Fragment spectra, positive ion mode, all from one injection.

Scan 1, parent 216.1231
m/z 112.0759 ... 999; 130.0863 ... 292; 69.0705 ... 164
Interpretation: The ion is C10H18NO4+. Confidence 1.00. Eluted at 318 s.
Peak formulas, by exact mass: 69.0705 C5H9+; 112.0759 C6H10NO+; 130.0863 C6H12NO2+ loss of C4H6O2

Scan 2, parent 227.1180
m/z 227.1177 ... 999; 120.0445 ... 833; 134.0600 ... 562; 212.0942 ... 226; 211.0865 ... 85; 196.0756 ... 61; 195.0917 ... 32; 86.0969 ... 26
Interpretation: The ion is C14H15N2O+. Class: Benzene and substituted derivatives. Confidence 1.00. Eluted at 322 s.
Peak formulas, by exact mass: 120.0445 C7H6NO+; 134.0600 C8H8NO+ loss of C6H7N; 196.0756 C13H10NO+ loss of CH5N; 211.0865 C13H11N2O+ loss of CH4; 212.0942 C13H12N2O+•; 227.1177 precursor

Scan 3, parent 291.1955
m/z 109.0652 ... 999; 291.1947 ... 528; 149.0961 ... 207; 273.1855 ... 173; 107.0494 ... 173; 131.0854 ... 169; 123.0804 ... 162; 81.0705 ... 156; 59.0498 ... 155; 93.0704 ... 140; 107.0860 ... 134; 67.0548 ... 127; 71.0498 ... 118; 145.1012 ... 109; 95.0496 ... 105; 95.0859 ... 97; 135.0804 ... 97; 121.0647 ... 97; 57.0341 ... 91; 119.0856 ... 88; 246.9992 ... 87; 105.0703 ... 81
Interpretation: The ion is C18H27O3+. Confidence 1.00. Eluted at 325 s.
Peak formulas, by exact mass: 57.0341 C3H5O+; 59.0498 C3H7O+; 67.0548 C5H7+; 71.0498 C4H7O+; 81.0705 C6H9+; 93.0704 C7H9+; 95.0496 C6H7O+; 95.0859 C7H11+; 105.0703 C8H9+; 107.0494 C7H7O+; 107.0860 C8H11+; 109.0652 C7H9O+; 119.0856 C9H11+; 121.0647 C8H9O+; 123.0804 C8H11O+; 131.0854 C10H11+; 135.0804 C9H11O+; 145.1012 C11H13+; 149.0961 C10H13O+; 273.1855 C18H25O2+ loss of H2O; 291.1947 precursor

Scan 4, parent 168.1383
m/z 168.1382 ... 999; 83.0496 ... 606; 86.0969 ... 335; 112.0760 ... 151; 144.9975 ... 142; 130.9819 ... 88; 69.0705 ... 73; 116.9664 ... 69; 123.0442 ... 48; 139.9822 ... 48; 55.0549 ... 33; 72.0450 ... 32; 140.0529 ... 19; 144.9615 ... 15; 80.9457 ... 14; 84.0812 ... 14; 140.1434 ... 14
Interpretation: The ion is C10H18NO+. Possibly formed in the source. Confidence 1.00. Eluted at 332 s.
Peak formulas, by exact mass: 55.0549 C4H7+; 69.0705 C5H9+ loss of C5H9NO; 72.0450 C3H6NO+ loss of C7H12; 83.0496 C5H7O+ loss of C5H11N; 86.0969 C5H12N+ loss of C5H6O; 112.0760 C6H10NO+ loss of C4H8; 168.1382 precursor

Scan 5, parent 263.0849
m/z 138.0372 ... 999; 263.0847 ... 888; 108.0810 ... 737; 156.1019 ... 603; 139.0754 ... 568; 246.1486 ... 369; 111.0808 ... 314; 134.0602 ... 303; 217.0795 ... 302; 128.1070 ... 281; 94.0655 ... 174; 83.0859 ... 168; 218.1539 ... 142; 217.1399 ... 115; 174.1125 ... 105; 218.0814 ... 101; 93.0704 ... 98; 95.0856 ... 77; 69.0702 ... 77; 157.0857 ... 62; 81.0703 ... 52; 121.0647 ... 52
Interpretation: Ion formula probably C13H15N2O2S+. Confidence 0.52. Eluted at 327 s.
Peak formulas, by exact mass: 69.0702 C5H9+; 81.0703 C6H9+; 83.0859 C6H11+; 93.0704 C7H9+; 94.0655 C6H8N+; 95.0856 C7H11+; 108.0810 C7H10N+; 111.0808 C7H11O+; 121.0647 C8H9O+; 134.0602 C8H8NO+; 138.0372 C7H8NS+; 139.0754 C8H11O2+; 217.0795 C12H13N2S+ loss of CH2O2; 263.0847 precursor

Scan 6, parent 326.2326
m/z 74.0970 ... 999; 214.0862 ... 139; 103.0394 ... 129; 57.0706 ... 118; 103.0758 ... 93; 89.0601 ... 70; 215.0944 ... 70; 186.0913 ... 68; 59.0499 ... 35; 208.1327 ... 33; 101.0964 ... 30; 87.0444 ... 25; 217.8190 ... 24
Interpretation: The ion is C18H32NO4+. Confidence 0.99. Eluted at 321 s.
Peak formulas, by exact mass: 57.0706 C4H9+; 74.0970 C4H12N+; 103.0394 C4H7O3+; 103.0758 C5H11O2+

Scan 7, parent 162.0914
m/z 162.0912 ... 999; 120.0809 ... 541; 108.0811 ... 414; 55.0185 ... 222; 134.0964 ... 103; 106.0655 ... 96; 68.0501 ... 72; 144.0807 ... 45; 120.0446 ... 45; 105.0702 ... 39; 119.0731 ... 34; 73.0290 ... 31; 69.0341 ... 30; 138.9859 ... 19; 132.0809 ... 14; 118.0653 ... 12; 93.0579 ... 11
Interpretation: The ion is C10H12NO+. Confidence 0.98. Eluted at 332 s.
Peak formulas, by exact mass: 55.0185 C3H3O+; 68.0501 C4H6N+ loss of C6H6O; 69.0341 C4H5O+ loss of C6H7N; 105.0702 C8H9+ loss of C2H3NO; 106.0655 C7H8N+ loss of C3H4O; 108.0811 C7H10N+ loss of C3H2O; 120.0446 C7H6NO+ loss of C3H6; 120.0809 C8H10N+ loss of C2H2O; 134.0964 C9H12N+ loss of CO; 144.0807 C10H10N+ loss of H2O; 162.0912 precursor
Structure candidates for C10H11NO [M+H]+, most likely first: N-methyl-N-phenylprop-2-enamide, C=CC(=O)N(C)c1ccccc1 0.39; something else 0.61

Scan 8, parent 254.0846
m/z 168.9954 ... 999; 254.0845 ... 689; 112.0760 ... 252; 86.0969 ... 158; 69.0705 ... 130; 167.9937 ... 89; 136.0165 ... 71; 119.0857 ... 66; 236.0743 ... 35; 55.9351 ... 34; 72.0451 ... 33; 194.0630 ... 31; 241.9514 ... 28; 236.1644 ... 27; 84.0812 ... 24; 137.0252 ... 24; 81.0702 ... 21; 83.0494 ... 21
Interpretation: Ion formula probably C12H16NO3S+. Confidence 0.65. Eluted at 321 s.
Peak formulas, by exact mass: 69.0705 C5H9+; 86.0969 C5H12N+; 112.0760 C6H10NO+; 119.0857 C9H11+; 168.9954 C7H5O3S+ loss of C5H11N; 254.0845 precursor

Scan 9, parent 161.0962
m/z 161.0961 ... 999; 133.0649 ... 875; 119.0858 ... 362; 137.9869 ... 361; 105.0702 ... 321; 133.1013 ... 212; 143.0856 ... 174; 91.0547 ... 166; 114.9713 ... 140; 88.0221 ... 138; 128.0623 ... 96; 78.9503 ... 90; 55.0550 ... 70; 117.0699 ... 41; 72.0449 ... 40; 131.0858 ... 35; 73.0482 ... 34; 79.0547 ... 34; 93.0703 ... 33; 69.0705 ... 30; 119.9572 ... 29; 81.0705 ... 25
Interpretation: The ion is C11H13O+. Confidence 1.00. Eluted at 316 s.
Peak formulas, by exact mass: 55.0550 C4H7+; 91.0547 C7H7+ loss of C4H6O; 105.0702 C8H9+ loss of C3H4O; 117.0699 C9H9+ loss of C2H4O; 119.0858 C9H11+ loss of C2H2O; 128.0623 C10H8+•; 133.0649 C9H9O+ loss of C2H4; 133.1013 C10H13+ loss of CO; 143.0856 C11H11+ loss of H2O; 161.0961 precursor
Structure candidates for C11H14O2 [M+H-H2O]+, most likely first: 3-(4-ethylphenyl)propanoic Acid, CCc1ccc(CCC(=O)O)cc1 0.05; Ethyl 3-phenylpropionate, CCOC(=O)CCc1ccccc1 0.05; something else 0.90

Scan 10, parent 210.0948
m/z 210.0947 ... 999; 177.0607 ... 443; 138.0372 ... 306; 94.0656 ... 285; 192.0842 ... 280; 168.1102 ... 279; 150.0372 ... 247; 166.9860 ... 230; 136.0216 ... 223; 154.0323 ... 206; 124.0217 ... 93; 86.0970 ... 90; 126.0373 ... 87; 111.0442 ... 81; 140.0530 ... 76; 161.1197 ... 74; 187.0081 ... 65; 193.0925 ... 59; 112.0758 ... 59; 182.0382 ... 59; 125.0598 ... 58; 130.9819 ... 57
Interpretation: Ion formula probably C11H16NOS+. Confidence 0.82. Eluted at 323 s.
Peak formulas, by exact mass: 86.0970 C5H12N+; 94.0656 C6H8N+; 112.0758 C6H10NO+ loss of C5H6S; 124.0217 C6H6NS+ loss of C5H10O; 126.0373 C6H8NS+ loss of C5H8O; 136.0216 C7H6NS+ loss of C4H10O; 138.0372 C7H8NS+ loss of C4H8O; 140.0530 C7H10NS+ loss of C4H6O; 150.0372 C8H8NS+ loss of C3H8O; 154.0323 C7H8NOS+ loss of C4H8; 161.1197 C11H15N+•; 177.0607 C10H11NS+•; 192.0842 C11H14NS+ loss of H2O; 193.0925 C11H15NS+•; 210.0947 precursor

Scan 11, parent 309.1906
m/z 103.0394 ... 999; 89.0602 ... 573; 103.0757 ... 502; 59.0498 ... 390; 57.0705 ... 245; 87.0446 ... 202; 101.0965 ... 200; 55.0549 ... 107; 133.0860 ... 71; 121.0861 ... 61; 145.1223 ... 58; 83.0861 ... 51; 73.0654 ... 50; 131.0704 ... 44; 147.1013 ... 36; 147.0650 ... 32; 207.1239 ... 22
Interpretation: Ion C14H29O7+, likely [M+H]+ of C14H28O7; structure open. Confidence 0.99. Eluted at 318 s.
Peak formulas, by exact mass: 55.0549 C4H7+; 57.0705 C4H9+; 59.0498 C3H7O+; 73.0654 C4H9O+; 83.0861 C6H11+; 87.0446 C4H7O2+; 89.0602 C4H9O2+; 101.0965 C6H13O+; 103.0394 C4H7O3+; 103.0757 C5H11O2+; 121.0861 C5H13O3+; 131.0704 C6H11O3+; 133.0860 C6H13O3+; 145.1223 C8H17O2+
Structure candidates for C14H28O7 [M+H]+, most likely first: 2-[2-[2-[2-(2-butoxyethoxy)ethoxy]ethoxy]ethoxy]acetic acid, CCCCOCCOCCOCCOCCOCC(=O)O 0.41; something else 0.59

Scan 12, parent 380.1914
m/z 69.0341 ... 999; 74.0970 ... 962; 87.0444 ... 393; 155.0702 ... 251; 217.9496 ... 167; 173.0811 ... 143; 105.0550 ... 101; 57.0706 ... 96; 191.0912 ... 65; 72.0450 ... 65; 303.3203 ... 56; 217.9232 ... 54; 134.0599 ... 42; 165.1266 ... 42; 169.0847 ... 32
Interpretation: The ion is C16H30NO9+. Class: Carboxylic acids and derivatives. Confidence 1.00. Eluted at 331 s.
Peak formulas, by exact mass: 57.0706 C4H9+; 69.0341 C4H5O+; 87.0444 C4H7O2+; 105.0550 C4H9O3+; 155.0702 C8H11O3+; 173.0811 C8H13O4+; 191.0912 C8H15O5+

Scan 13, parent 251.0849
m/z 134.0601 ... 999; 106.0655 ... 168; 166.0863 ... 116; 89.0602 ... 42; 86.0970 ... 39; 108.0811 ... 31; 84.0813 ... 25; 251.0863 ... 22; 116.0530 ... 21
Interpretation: Ion C12H15N2O2S+, likely [M+H]+ of C12H14N2O2S; structure open. Confidence 1.00. Eluted at 319 s.
Peak formulas, by exact mass: 106.0655 C7H8N+; 134.0601 C8H8NO+; 166.0863 C9H12NO2+ loss of C3H3NS; 251.0863 precursor
Structure candidates for C12H14N2O2S [M+H]+, most likely first: CN(C(=O)NC1CCSC1=O)c1ccccc1 (in silico) 0.17; something else 0.83

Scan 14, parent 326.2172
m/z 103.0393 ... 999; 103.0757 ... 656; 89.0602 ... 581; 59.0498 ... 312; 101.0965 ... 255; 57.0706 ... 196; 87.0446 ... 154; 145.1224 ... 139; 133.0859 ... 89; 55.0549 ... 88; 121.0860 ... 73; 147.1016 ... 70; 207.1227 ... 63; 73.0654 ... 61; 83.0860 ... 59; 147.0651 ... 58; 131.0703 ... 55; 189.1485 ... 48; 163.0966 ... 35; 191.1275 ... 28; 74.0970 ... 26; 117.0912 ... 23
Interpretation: Ion C14H32NO7+, likely [M+NH4]+ of C14H28O7; structure open. Confidence 0.97. Eluted at 318 s.
Peak formulas, by exact mass: 55.0549 C4H7+; 57.0706 C4H9+; 59.0498 C3H7O+; 73.0654 C4H9O+; 83.0860 C6H11+; 87.0446 C4H7O2+; 89.0602 C4H9O2+; 101.0965 C6H13O+; 103.0393 C4H7O3+; 103.0757 C5H11O2+; 121.0860 C5H13O3+; 131.0703 C6H11O3+; 133.0859 C6H13O3+; 145.1224 C8H17O2+; 147.0651 C6H11O4+; 147.1016 C7H15O3+; 189.1485 C10H21O3+; 207.1227 C9H19O5+
Structure candidates for C14H28O7 [M+NH4]+, most likely first: 2-[2-[2-[2-(2-butoxyethoxy)ethoxy]ethoxy]ethoxy]acetic acid, CCCCOCCOCCOCCOCCOCC(=O)O 0.46; something else 0.54

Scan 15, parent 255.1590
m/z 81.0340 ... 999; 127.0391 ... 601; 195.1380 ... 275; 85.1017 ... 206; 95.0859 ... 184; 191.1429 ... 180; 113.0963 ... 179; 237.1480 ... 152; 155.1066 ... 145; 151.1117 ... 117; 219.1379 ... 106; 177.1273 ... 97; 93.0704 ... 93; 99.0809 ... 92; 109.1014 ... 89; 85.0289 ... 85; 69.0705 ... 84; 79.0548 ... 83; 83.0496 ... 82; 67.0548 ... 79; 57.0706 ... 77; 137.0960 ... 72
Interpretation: The ion is C14H23O4+. Confidence 1.00. Eluted at 330 s.
Peak formulas, by exact mass: 57.0706 C4H9+; 67.0548 C5H7+; 69.0705 C5H9+; 79.0548 C6H7+; 81.0340 C5H5O+; 83.0496 C5H7O+; 85.0289 C4H5O2+; 85.1017 C6H13+; 93.0704 C7H9+; 95.0859 C7H11+; 99.0809 C6H11O+; 109.1014 C8H13+; 113.0963 C7H13O+; 127.0391 C6H7O3+; 137.0960 C9H13O+; 151.1117 C10H15O+; 155.1066 C9H15O2+; 177.1273 C12H17O+ loss of C2H6O3; 191.1429 C13H19O+ loss of CH2O2 + H2O; 195.1380 C12H19O2+ loss of C2H4O2; 219.1379 C14H19O2+ loss of 2 H2O

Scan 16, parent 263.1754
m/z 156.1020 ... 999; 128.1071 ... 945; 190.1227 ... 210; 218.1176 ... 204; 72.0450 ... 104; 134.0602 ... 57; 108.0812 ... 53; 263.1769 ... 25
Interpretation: The ion is C15H23N2O2+. Class: Benzene and substituted derivatives. Confidence 0.99. Eluted at 323 s.
Peak formulas, by exact mass: 72.0450 C3H6NO+; 108.0812 C7H10N+; 128.1071 C7H14NO+; 134.0602 C8H8NO+; 156.1020 C8H14NO2+; 190.1227 C12H16NO+ loss of C3H7NO; 218.1176 C13H16NO2+ loss of C2H7N; 263.1769 precursor

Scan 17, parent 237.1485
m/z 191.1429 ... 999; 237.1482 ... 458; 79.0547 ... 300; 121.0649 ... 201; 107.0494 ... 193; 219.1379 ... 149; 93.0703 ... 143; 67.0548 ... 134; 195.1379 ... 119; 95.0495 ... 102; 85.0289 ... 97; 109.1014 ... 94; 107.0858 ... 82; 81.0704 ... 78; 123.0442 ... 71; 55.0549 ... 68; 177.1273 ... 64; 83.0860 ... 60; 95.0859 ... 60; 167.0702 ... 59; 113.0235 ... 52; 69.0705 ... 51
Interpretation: The ion is C14H21O3+. Confidence 1.00. Eluted at 330 s.
Peak formulas, by exact mass: 55.0549 C4H7+; 67.0548 C5H7+; 69.0705 C5H9+; 79.0547 C6H7+; 81.0704 C6H9+; 83.0860 C6H11+; 85.0289 C4H5O2+; 93.0703 C7H9+; 95.0495 C6H7O+; 95.0859 C7H11+; 107.0494 C7H7O+; 107.0858 C8H11+; 109.1014 C8H13+; 113.0235 C5H5O3+; 121.0649 C8H9O+; 123.0442 C7H7O2+; 167.0702 C9H11O3+ loss of C5H10; 177.1273 C12H17O+ loss of C2H4O2; 191.1429 C13H19O+ loss of CH2O2; 195.1379 C12H19O2+ loss of C2H2O; 219.1379 C14H19O2+ loss of H2O; 237.1482 precursor

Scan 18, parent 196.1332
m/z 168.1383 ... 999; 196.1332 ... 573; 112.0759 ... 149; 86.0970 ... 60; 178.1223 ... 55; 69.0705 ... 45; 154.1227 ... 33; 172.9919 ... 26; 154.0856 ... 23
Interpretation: The ion is C11H18NO2+. Confidence 1.00. Eluted at 329 s.
Peak formulas, by exact mass: 69.0705 C5H9+; 86.0970 C5H12N+; 112.0759 C6H10NO+ loss of C5H8O; 168.1383 C10H18NO+ loss of CO; 178.1223 C11H16NO+ loss of H2O; 196.1332 precursor

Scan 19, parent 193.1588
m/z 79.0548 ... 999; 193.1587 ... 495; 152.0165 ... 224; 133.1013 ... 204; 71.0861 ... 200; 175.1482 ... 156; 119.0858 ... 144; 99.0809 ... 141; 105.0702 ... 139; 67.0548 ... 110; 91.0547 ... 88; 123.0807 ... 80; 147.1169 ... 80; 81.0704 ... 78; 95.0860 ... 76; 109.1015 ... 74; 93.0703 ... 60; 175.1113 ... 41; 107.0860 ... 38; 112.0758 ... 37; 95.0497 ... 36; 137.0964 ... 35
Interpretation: The ion is C13H21O+. Confidence 1.00. Eluted at 316 s.
Peak formulas, by exact mass: 67.0548 C5H7+; 71.0861 C5H11+; 79.0548 C6H7+; 81.0704 C6H9+; 91.0547 C7H7+; 93.0703 C7H9+; 95.0860 C7H11+ loss of C6H10O; 99.0809 C6H11O+ loss of C7H10; 105.0702 C8H9+ loss of C5H12O; 109.1015 C8H13+ loss of C5H8O; 119.0858 C9H11+ loss of C4H10O; 123.0807 C8H11O+ loss of C5H10; 133.1013 C10H13+ loss of C3H8O; 147.1169 C11H15+ loss of C2H6O; 175.1482 C13H19+ loss of H2O; 193.1587 precursor

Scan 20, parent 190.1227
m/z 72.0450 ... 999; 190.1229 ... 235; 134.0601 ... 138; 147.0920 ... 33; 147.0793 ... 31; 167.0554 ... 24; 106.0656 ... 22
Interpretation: The ion is C12H16NO+. Possibly formed in the source. Confidence 0.99. Eluted at 317 s.
Peak formulas, by exact mass: 72.0450 C3H6NO+; 134.0601 C8H8NO+ loss of C4H8; 190.1229 precursor

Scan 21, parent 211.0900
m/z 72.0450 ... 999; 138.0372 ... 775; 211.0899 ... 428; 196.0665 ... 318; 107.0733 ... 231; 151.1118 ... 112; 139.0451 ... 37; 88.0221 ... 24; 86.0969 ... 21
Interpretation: Ion C10H15N2OS+, likely [M+H]+ of C10H14N2OS; structure open. Confidence 0.80. Eluted at 317 s.
Peak formulas, by exact mass: 72.0450 C3H6NO+; 107.0733 C7H9N+•; 138.0372 C7H8NS+ loss of C3H7NO; 151.1118 C10H15O+ loss of N2S; 196.0665 C9H12N2OS+•; 211.0899 precursor

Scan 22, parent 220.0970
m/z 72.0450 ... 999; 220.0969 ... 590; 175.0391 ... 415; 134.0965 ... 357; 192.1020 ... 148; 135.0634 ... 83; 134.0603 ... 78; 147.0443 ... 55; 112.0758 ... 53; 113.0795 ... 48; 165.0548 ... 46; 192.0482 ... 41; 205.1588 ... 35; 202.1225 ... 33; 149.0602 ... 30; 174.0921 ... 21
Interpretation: The ion is C12H14NO3+. Confidence 0.96. Eluted at 324 s.
Peak formulas, by exact mass: 72.0450 C3H6NO+; 112.0758 C6H10NO+; 134.0603 C8H8NO+ loss of C4H6O2; 134.0965 C9H12N+ loss of C3H2O3; 147.0443 C9H7O2+ loss of C3H7NO; 165.0548 C9H9O3+ loss of C3H5N; 175.0391 C10H7O3+ loss of C2H7N; 192.1020 C11H14NO2+ loss of CO; 220.0969 precursor

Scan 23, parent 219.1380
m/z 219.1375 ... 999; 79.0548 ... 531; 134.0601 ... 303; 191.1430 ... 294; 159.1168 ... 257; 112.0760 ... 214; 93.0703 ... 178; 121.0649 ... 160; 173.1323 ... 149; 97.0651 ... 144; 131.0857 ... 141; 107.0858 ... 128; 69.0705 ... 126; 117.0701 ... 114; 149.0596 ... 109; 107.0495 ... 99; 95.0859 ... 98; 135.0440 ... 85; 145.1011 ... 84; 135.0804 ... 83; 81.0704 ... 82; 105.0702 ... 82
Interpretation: The ion is C14H19O2+. Confidence 1.00. Eluted at 332 s.
Peak formulas, by exact mass: 69.0705 C5H9+; 79.0548 C6H7+; 81.0704 C6H9+; 93.0703 C7H9+; 95.0859 C7H11+; 97.0651 C6H9O+; 105.0702 C8H9+; 107.0495 C7H7O+; 107.0858 C8H11+; 117.0701 C9H9+; 121.0649 C8H9O+ loss of C6H10O; 131.0857 C10H11+ loss of C4H8O2; 135.0440 C8H7O2+ loss of C6H12; 135.0804 C9H11O+ loss of C5H8O; 145.1011 C11H13+ loss of C3H6O2; 149.0596 C9H9O2+ loss of C5H10; 159.1168 C12H15+ loss of C2H4O2; 173.1323 C13H17+ loss of CH2O2; 191.1430 C13H19O+ loss of CO; 219.1375 precursor

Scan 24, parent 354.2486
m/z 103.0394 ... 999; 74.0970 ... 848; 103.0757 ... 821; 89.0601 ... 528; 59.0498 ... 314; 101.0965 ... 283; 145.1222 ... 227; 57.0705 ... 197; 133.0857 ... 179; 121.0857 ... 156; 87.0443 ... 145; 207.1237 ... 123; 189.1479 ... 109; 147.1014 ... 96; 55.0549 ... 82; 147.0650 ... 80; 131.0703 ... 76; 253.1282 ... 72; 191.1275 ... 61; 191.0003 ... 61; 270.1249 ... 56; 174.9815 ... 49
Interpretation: The ion is C16H36NO7+. Confidence 1.00. Eluted at 318 s.
Peak formulas, by exact mass: 55.0549 C4H7+; 57.0705 C4H9+; 59.0498 C3H7O+; 87.0443 C4H7O2+; 89.0601 C4H9O2+; 101.0965 C6H13O+; 103.0394 C4H7O3+; 103.0757 C5H11O2+; 121.0857 C5H13O3+; 131.0703 C6H11O3+; 133.0857 C6H13O3+; 145.1222 C8H17O2+; 147.0650 C6H11O4+; 147.1014 C7H15O3+; 191.1275 C9H19O4+; 207.1237 C9H19O5+; 253.1282 C10H21O7+

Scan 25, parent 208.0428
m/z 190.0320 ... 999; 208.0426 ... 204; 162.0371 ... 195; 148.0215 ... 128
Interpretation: Ion C10H10NO2S+, likely [M+H]+ of C10H9NO2S; structure open. Confidence 0.91. Eluted at 326 s.
Peak formulas, by exact mass: 148.0215 C8H6NS+ loss of C2H4O2; 162.0371 C9H8NS+ loss of CH2O2; 190.0320 C10H8NOS+ loss of H2O; 208.0426 precursor

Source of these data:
Instrument: Q Exactive HF
Preparation in this study: Culture supernatant extracted by solid phase extraction (PPL); untargeted LC-MS/MS on Q Exactive HF.
Extract: solid phase extraction (PPL)
Material: culture supernatant
Data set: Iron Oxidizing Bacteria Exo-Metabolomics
